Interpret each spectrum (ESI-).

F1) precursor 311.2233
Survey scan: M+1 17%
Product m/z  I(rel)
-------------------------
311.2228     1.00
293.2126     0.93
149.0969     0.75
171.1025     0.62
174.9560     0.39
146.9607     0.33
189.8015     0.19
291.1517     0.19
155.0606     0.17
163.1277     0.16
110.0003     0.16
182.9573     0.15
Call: The ion is C18H31O4-. Estimated probability 1.00. Retention 1028 s. Collision energy 30.
Peak formulas, by exact mass: 149.0969 = C10H13O- | 171.1025 = C9H15O3- | 293.2126 = C18H29O3- (H2O lost) | 311.2228 = C18H31O4- precursor

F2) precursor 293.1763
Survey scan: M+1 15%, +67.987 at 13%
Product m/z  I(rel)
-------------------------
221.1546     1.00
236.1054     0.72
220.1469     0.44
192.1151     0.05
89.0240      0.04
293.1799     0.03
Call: Precursor ion composition C17H25O4-; no structure assigned. Retention 1031 s. Collision energy 30.
Peak formulas, by exact mass: 220.1469 = C14H20O2-• | 221.1546 = C14H21O2- (C3H4O2 lost) | 236.1054 = C13H16O4-•

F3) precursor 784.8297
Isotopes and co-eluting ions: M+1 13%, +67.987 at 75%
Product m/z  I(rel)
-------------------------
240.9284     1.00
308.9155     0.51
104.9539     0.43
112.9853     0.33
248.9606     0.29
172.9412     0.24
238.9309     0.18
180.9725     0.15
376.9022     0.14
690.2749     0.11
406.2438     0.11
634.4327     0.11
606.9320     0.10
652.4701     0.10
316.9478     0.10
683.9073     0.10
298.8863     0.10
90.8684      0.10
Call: Unknown. Retention 1035 s. Collision energy 30.

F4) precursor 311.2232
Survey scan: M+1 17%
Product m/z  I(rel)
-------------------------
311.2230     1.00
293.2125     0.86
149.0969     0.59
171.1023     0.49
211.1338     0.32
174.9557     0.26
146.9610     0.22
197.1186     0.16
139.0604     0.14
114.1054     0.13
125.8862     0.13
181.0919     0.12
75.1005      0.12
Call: The ion is C18H31O4-. Estimated probability 1.00. Retention 1037 s. Collision energy 30.
Peak formulas, by exact mass: 149.0969 = C10H13O- | 171.1023 = C9H15O3- | 197.1186 = C11H17O3- | 211.1338 = C12H19O3- | 293.2125 = C18H29O3- (H2O lost) | 311.2230 = C18H31O4- precursor

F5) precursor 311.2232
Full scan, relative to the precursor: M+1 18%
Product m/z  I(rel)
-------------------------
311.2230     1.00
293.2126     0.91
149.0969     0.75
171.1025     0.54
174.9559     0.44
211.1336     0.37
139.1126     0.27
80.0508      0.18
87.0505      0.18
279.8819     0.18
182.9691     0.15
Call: The ion is C18H31O4-. Estimated probability 1.00. Retention 1044 s. Collision energy 30.
Peak formulas, by exact mass: 139.1126 = C9H15O- | 149.0969 = C10H13O- | 171.1025 = C9H15O3- | 211.1336 = C12H19O3- | 293.2126 = C18H29O3- (H2O lost) | 311.2230 = C18H31O4- precursor

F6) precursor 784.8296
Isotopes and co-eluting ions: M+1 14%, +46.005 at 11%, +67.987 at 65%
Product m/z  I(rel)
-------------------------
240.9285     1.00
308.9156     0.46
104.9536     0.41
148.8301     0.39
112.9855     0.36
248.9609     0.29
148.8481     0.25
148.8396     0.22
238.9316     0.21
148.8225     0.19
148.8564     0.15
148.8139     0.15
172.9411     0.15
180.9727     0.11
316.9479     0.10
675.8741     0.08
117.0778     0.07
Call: Unassigned. Retention 1050 s. Collision energy 30.

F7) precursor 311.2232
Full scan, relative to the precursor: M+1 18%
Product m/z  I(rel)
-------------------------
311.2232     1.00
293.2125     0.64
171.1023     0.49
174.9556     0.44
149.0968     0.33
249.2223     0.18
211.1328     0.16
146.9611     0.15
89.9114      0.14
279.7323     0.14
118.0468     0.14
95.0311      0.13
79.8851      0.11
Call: The ion is C18H31O4-. Estimated probability 1.00. Retention 1051 s. Collision energy 30.
Peak formulas, by exact mass: 149.0968 = C10H13O- | 171.1023 = C9H15O3- | 211.1328 = C12H19O3- | 249.2223 = C17H29O- (CH2O3 lost) | 293.2125 = C18H29O3- (H2O lost) | 311.2232 = C18H31O4- precursor

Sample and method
Source: Helicoverpa armigera
Instrument: Thermo Fusion Tribrid Orbitrap
Time: late response (48 h)
Medium: artificial diet
Treatment: artificial diet (control)
Method: negative mode
Material: whole larvae
This injection: sample source: Late
Title: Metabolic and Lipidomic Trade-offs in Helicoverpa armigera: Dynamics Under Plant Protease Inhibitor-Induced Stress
